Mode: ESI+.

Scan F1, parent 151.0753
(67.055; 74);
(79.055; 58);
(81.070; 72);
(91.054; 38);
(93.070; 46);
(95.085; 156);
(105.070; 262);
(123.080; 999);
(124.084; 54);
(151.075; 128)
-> Ion formula C9H11O2+; adduct and structure open. Estimated probability 1.00. Observed at 190 s.
Peak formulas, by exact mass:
- 151.075 precursor
- 123.080 C8H11O+
- 105.070 C8H9+
- 95.085 C7H11+
- 93.070 C7H9+
- 81.070 C6H9+
- 79.055 C6H7+
- 67.055 C5H7+

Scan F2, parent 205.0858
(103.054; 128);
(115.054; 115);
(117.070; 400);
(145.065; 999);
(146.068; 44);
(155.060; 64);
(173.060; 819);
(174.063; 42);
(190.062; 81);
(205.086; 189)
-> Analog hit: Sinapyl alcohol | COc1cc(C=CCO)cc(OC)c1O | [M+H-H2O]+ | delta +12.0000 | +C. That gives C12H13O3+. Observed at 191 s.
Peak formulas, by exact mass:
- 205.086 precursor
- 173.060 C11H9O2+
- 145.065 C10H9O+
- 117.070 C9H9+
- 115.054 C9H7+
- 103.054 C8H7+

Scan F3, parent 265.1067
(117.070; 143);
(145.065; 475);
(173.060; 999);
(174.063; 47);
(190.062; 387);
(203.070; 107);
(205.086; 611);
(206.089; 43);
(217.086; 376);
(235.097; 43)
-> Ion formula C14H17O5+; adduct and structure open. Estimated probability 1.00. Observed at 192 s.
Peak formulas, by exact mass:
- 235.097 C13H15O4+
- 217.086 C13H13O3+
- 205.086 C12H13O3+
- 203.070 C12H11O3+
- 190.062 C11H10O3+•
- 173.060 C11H9O2+
- 145.065 C10H9O+
- 117.070 C9H9+

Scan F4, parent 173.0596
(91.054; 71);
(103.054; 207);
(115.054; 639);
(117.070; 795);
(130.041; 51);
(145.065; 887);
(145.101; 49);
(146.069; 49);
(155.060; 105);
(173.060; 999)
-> Ion formula C11H9O2+; adduct and structure open. Estimated probability 1.00. Observed at 192 s.
Peak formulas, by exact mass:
- 173.060 precursor
- 145.065 C10H9O+
- 117.070 C9H9+
- 115.054 C9H7+
- 103.054 C8H7+
- 91.054 C7H7+

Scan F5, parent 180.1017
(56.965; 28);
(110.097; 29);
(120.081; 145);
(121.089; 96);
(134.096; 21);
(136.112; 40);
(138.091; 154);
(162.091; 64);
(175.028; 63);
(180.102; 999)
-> Ion formula C10H14NO2+; adduct and structure open. Estimated probability 0.96. Observed at 194 s.
Peak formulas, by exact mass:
- 180.102 precursor
- 162.091 C10H12NO+
- 138.091 C8H12NO+
- 136.112 C9H14N+
- 134.096 C9H12N+
- 121.089 C8H11N+•
- 120.081 C8H10N+
- 110.097 C7H12N+

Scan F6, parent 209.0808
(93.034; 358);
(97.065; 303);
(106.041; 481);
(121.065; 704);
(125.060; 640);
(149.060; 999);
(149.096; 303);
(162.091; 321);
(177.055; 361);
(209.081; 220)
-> Ion formula C11H13O4+; adduct and structure open. Estimated probability 1.00. Observed at 198 s.
Peak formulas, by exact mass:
- 209.081 precursor
- 177.055 C10H9O3+
- 149.060 C9H9O2+
- 125.060 C7H9O2+
- 121.065 C8H9O+
- 106.041 C7H6O+•
- 97.065 C6H9O+
- 93.034 C6H5O+

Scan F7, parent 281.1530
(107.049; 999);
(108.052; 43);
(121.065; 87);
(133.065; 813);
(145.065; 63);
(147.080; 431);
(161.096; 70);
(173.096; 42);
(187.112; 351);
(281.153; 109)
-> Ion formula C19H21O2+; adduct and structure open. Estimated probability 0.98. Observed at 198 s.
Peak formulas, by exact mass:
- 281.153 precursor
- 187.112 C13H15O+
- 173.096 C12H13O+
- 161.096 C11H13O+
- 147.080 C10H11O+
- 145.065 C10H9O+
- 133.065 C9H9O+
- 121.065 C8H9O+
- 107.049 C7H7O+

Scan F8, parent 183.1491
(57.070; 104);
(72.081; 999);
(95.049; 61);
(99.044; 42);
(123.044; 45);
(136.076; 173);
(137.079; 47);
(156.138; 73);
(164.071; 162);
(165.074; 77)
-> Ion formula C10H19N2O+; adduct and structure open. Estimated probability 0.98. Observed at 202 s.
Peak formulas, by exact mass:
- 156.138 C9H18NO+
- 95.049 C6H7O+
- 72.081 C4H10N+
- 57.070 C4H9+

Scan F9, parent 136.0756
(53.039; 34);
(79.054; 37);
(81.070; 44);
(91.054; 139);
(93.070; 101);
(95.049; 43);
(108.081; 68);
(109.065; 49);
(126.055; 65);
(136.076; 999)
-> Ion formula C8H10NO+; adduct and structure open. Estimated probability 1.00. Observed at 205 s.
Peak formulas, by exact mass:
- 136.076 precursor
- 109.065 C7H9O+
- 108.081 C7H10N+
- 95.049 C6H7O+
- 93.070 C7H9+
- 91.054 C7H7+
- 81.070 C6H9+
- 79.054 C6H7+
- 53.039 C4H5+

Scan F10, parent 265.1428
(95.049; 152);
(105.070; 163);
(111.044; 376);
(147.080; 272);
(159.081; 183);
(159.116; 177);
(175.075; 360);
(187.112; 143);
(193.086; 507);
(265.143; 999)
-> Ion formula C15H21O4+; adduct and structure open. Estimated probability 1.00. Observed at 209 s.
Peak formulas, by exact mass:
- 265.143 precursor
- 193.086 C11H13O3+
- 187.112 C13H15O+
- 175.075 C11H11O2+
- 159.116 C12H15+
- 159.081 C11H11O+
- 147.080 C10H11O+
- 111.044 C6H7O2+
- 105.070 C8H9+
- 95.049 C6H7O+

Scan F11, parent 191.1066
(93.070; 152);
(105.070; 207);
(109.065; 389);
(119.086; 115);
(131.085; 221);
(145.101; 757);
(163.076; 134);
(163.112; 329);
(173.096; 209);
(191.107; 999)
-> Ion formula C12H15O2+; adduct and structure open. Estimated probability 1.00. Observed at 212 s.
Peak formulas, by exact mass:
- 191.107 precursor
- 173.096 C12H13O+
- 163.112 C11H15O+
- 163.076 C10H11O2+
- 145.101 C11H13+
- 131.085 C10H11+
- 119.086 C9H11+
- 109.065 C7H9O+
- 105.070 C8H9+
- 93.070 C7H9+

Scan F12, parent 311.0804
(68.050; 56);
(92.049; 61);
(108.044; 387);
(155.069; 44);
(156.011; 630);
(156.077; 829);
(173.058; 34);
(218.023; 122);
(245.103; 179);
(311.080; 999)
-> [M+H]+, C12H14N4O4S, COc1cc(NS(=O)(=O)c2ccc(N)cc2)nc(OC)n1, Sulfadimethoxine [level 2] Could also be Sulfadoxine (COc1ncnc(NS(=O)(=O)c2ccc(N)cc2)c1OC). Observed at 218 s.
Peak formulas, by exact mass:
- 311.080 precursor
- 245.103 C12H13N4O2+
- 218.023 C6H8N3O4S+
- 156.077 C6H10N3O2+
- 156.011 C6H6NO2S+
- 108.044 C6H6NO+
- 92.049 C6H6N+

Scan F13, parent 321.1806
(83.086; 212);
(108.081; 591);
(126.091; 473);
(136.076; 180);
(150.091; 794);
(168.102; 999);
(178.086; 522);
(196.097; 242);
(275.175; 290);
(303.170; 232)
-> C17H25N2O4+; most likely C17H24N2O4 as [M+H]+. No structure assigned. Estimated probability 0.92. Observed at 220 s.
Peak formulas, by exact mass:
- 303.170 C17H23N2O3+
- 275.175 C16H23N2O2+
- 196.097 C10H14NO3+
- 178.086 C10H12NO2+
- 168.102 C9H14NO2+
- 150.091 C9H12NO+
- 136.076 C8H10NO+
- 126.091 C7H12NO+
- 108.081 C7H10N+
- 83.086 C6H11+

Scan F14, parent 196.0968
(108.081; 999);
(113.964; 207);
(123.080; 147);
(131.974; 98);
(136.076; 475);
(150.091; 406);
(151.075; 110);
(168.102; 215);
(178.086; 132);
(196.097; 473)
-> Ion formula C10H14NO3+; adduct and structure open. Estimated probability 1.00. Observed at 220 s.
Peak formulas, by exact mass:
- 196.097 precursor
- 178.086 C10H12NO2+
- 168.102 C9H14NO2+
- 151.075 C9H11O2+
- 150.091 C9H12NO+
- 136.076 C8H10NO+
- 123.080 C8H11O+
- 108.081 C7H10N+

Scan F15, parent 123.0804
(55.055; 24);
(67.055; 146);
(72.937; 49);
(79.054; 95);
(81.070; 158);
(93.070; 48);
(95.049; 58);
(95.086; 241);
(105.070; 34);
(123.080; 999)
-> Ion formula C8H11O+; adduct and structure open. Estimated probability 1.00. Observed at 222 s.
Peak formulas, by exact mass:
- 123.080 precursor
- 105.070 C8H9+
- 95.086 C7H11+
- 95.049 C6H7O+
- 93.070 C7H9+
- 81.070 C6H9+
- 79.054 C6H7+
- 67.055 C5H7+
- 55.055 C4H7+

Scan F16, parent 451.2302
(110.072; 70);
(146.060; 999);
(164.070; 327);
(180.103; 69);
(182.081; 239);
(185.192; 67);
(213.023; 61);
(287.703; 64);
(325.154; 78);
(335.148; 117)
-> Unassigned. Observed at 223 s.

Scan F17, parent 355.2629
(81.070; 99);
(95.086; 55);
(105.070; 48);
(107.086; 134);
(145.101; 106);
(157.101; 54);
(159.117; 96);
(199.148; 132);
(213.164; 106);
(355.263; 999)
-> Ion formula C24H35O2+; adduct and structure open. Estimated probability 1.00. Observed at 227 s.
Structure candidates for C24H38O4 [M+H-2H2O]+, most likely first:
- 7% Apocholic acid, CC(CCC(=O)O)C1CCC2=C3CCC4CC(O)CCC4(C)C3CC(O)C21C
- 4% 3a,7k-chenodeoxy-cholic-acid, CC(CCC(=O)O)C1CCC2C3C(=O)CC4CC(O)CCC4(C)C3CCC12C
- 89% not listed
Peak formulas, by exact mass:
- 355.263 precursor
- 213.164 C16H21+
- 199.148 C15H19+
- 159.117 C12H15+
- 157.101 C12H13+
- 145.101 C11H13+
- 107.086 C8H11+
- 105.070 C8H9+
- 95.086 C7H11+
- 81.070 C6H9+

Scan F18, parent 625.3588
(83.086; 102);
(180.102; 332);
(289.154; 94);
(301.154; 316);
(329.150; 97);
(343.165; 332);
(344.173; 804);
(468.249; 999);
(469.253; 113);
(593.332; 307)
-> C34H49N4O7+; most likely C34H48N4O7 as [M+H]+. No structure assigned. Estimated probability 0.97. Observed at 227 s.
Peak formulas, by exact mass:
- 593.332 C33H45N4O6+
- 468.249 C26H34N3O5+
- 344.173 C19H24N2O4+•
- 343.165 C19H23N2O4+
- 329.150 C18H21N2O4+
- 301.154 C17H21N2O3+
- 289.154 C16H21N2O3+
- 180.102 C10H14NO2+
- 83.086 C6H11+

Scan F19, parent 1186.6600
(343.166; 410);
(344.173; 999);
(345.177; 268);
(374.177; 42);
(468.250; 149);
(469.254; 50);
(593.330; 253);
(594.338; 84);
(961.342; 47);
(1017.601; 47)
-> Unassigned. Observed at 229 s.

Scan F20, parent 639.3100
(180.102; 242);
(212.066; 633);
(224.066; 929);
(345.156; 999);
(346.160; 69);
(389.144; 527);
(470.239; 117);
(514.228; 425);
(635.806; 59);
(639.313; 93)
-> No annotation. Observed at 230 s.

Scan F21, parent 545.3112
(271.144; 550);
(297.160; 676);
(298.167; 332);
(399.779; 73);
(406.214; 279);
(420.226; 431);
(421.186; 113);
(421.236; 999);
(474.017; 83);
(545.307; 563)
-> No annotation. Observed at 240 s.

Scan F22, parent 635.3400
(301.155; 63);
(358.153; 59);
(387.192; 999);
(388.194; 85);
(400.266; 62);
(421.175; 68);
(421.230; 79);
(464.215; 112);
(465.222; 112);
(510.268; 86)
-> Unassigned. Observed at 240 s.

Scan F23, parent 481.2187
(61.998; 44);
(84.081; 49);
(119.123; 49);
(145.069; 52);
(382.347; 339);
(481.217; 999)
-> Unassigned. Observed at 248 s.

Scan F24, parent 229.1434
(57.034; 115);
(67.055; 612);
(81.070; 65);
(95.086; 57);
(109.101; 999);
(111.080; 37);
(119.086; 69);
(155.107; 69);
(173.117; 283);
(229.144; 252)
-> C12H21O4+; most likely C12H20O4 as [M+H]+. No structure assigned. Estimated probability 0.98. Observed at 252 s.
Peak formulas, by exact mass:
- 229.144 precursor
- 173.117 C9H17O3+
- 155.107 C9H15O2+
- 119.086 C9H11+
- 109.101 C8H13+
- 95.086 C7H11+
- 81.070 C6H9+
- 67.055 C5H7+
- 57.034 C3H5O+

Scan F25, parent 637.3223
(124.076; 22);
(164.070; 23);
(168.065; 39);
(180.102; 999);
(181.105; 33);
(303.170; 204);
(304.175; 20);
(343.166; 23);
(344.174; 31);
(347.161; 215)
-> No annotation. Observed at 256 s.

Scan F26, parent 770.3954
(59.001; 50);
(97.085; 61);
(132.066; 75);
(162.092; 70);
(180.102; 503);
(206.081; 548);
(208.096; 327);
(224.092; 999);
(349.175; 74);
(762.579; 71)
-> No annotation. Observed at 258 s.

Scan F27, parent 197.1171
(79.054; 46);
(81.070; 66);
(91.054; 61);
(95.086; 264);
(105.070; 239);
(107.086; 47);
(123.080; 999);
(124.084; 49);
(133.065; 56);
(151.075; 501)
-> Ion formula C11H17O3+; adduct and structure open. Estimated probability 1.00. Observed at 258 s.
Peak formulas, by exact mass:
- 151.075 C9H11O2+
- 133.065 C9H9O+
- 123.080 C8H11O+
- 107.086 C8H11+
- 105.070 C8H9+
- 95.086 C7H11+
- 91.054 C7H7+
- 81.070 C6H9+
- 79.054 C6H7+

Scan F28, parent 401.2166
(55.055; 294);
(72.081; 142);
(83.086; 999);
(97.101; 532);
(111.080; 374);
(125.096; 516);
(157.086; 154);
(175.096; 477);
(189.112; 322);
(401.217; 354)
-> Best ion formula, uncertain: C20H33O8+. Estimated probability 0.70. Observed at 259 s.
Peak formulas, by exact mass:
- 401.217 precursor
- 189.112 C9H17O4+
- 175.096 C8H15O4+
- 157.086 C8H13O3+
- 125.096 C8H13O+
- 111.080 C7H11O+
- 97.101 C7H13+
- 83.086 C6H11+
- 55.055 C4H7+

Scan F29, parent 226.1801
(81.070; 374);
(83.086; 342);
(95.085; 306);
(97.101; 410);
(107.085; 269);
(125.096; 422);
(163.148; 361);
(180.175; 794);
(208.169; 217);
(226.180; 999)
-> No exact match. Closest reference: FA 13:1;O2 ([M+H-H2O]+ 227.1642), shifted by -0.9840 (+HN -O). That gives C13H24NO2+. Most simply O replaced by NH (such as acid to amide), position undetermined. The scaffold is a hypothesis. Observed at 259 s.
Peak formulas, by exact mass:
- 226.180 precursor
- 180.175 C12H22N+
- 163.148 C12H19+
- 125.096 C8H13O+
- 107.085 C8H11+
- 97.101 C7H13+
- 95.085 C7H11+
- 83.086 C6H11+
- 81.070 C6H9+

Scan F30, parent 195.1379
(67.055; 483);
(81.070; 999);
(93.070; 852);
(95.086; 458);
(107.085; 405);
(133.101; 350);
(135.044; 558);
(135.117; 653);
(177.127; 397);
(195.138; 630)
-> Ion formula C12H19O2+; adduct and structure open. Estimated probability 1.00. Observed at 263 s.
Peak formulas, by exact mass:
- 195.138 precursor
- 177.127 C12H17O+
- 135.117 C10H15+
- 133.101 C10H13+
- 107.085 C8H11+
- 95.086 C7H11+
- 93.070 C7H9+
- 81.070 C6H9+
- 67.055 C5H7+

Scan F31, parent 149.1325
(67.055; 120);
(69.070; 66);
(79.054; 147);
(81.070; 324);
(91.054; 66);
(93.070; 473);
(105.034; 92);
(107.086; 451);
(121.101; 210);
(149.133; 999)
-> Ion formula C11H17+; adduct and structure open. Estimated probability 1.00. Observed at 264 s.
Peak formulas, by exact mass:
- 149.133 precursor
- 121.101 C9H13+
- 107.086 C8H11+
- 93.070 C7H9+
- 91.054 C7H7+
- 81.070 C6H9+
- 79.054 C6H7+
- 69.070 C5H9+
- 67.055 C5H7+

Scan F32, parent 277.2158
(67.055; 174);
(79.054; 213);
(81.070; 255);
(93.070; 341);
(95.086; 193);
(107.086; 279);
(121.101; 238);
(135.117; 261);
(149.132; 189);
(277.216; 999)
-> Ion formula C18H29O2+; adduct and structure open. Estimated probability 1.00. Observed at 264 s.
Peak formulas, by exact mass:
- 277.216 precursor
- 149.132 C11H17+
- 135.117 C10H15+
- 121.101 C9H13+
- 107.086 C8H11+
- 95.086 C7H11+
- 93.070 C7H9+
- 81.070 C6H9+
- 79.054 C6H7+
- 67.055 C5H7+

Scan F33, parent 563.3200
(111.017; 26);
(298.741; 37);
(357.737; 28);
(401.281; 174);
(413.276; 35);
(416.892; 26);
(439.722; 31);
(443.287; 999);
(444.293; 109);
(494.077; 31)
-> Not annotated. Observed at 265 s.

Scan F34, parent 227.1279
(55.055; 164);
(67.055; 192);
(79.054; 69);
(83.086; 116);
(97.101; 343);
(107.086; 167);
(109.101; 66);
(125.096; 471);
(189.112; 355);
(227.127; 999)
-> Ion formula C12H19O4+; adduct and structure open. Estimated probability 1.00. Observed at 265 s.
Peak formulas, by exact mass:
- 227.127 precursor
- 189.112 C9H17O4+
- 125.096 C8H13O+
- 109.101 C8H13+
- 107.086 C8H11+
- 97.101 C7H13+
- 83.086 C6H11+
- 79.054 C6H7+
- 67.055 C5H7+
- 55.055 C4H7+

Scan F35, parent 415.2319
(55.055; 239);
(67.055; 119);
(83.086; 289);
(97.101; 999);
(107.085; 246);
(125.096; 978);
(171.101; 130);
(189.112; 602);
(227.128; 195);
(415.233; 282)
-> Ion formula C21H35O8+; adduct and structure open. Estimated probability 0.94. Observed at 272 s.
Peak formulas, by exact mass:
- 415.233 precursor
- 227.128 C12H19O4+
- 189.112 C9H17O4+
- 171.101 C9H15O3+
- 125.096 C8H13O+
- 107.085 C8H11+
- 97.101 C7H13+
- 83.086 C6H11+
- 67.055 C5H7+
- 55.055 C4H7+

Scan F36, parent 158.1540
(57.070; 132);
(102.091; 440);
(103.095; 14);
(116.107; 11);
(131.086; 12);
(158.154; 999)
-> C9H20NO+; most likely C9H19NO as [M+H]+. No structure assigned. Estimated probability 0.98. Observed at 275 s.
Peak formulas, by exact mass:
- 158.154 precursor
- 102.091 C5H12NO+
- 57.070 C4H9+

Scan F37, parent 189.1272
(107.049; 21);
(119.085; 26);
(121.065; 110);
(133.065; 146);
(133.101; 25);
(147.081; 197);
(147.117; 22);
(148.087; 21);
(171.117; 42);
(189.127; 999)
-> Ion formula C13H17O+; adduct and structure open. Estimated probability 1.00. Observed at 278 s.
Peak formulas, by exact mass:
- 189.127 precursor
- 171.117 C13H15+
- 147.117 C11H15+
- 147.081 C10H11O+
- 133.101 C10H13+
- 133.065 C9H9O+
- 121.065 C8H9O+
- 119.085 C9H11+
- 107.049 C7H7O+

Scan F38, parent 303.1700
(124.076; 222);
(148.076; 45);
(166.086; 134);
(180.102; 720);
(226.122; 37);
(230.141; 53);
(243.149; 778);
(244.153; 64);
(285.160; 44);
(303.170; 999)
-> C17H23N2O3+; most likely C17H22N2O3 as [M+H]+. No structure assigned. Estimated probability 0.90. Observed at 279 s.
Structure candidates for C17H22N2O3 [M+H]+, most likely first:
- 17% CCC1=C(C)C(=O)NC1=Cc1[nH]c(C)c(CCC(=O)O)c1C
- 4% CCC1=C(C)C(=O)NC1=Cc1[nH]c(C)c(CC(=O)OC)c1C
- 4% C=CC1=C(C)C(Cc2[nH]cc(CCC(=O)OC)c2C)NC1=O
- 75% not listed
Peak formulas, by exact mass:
- 303.170 precursor
- 285.160 C17H21N2O2+
- 243.149 C15H19N2O+
- 226.122 C15H16NO+
- 180.102 C10H14NO2+
- 166.086 C9H12NO2+
- 148.076 C9H10NO+
- 124.076 C7H10NO+

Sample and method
Species: Homo sapiens
Mass spectrometer: Q Exactive
Material: stool
Method: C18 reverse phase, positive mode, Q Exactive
Extract: ethanol-water (9:1)
Treatment: sleep restriction/sleep loss
Time: visit 1
Dataset: ONR Primary - Stool
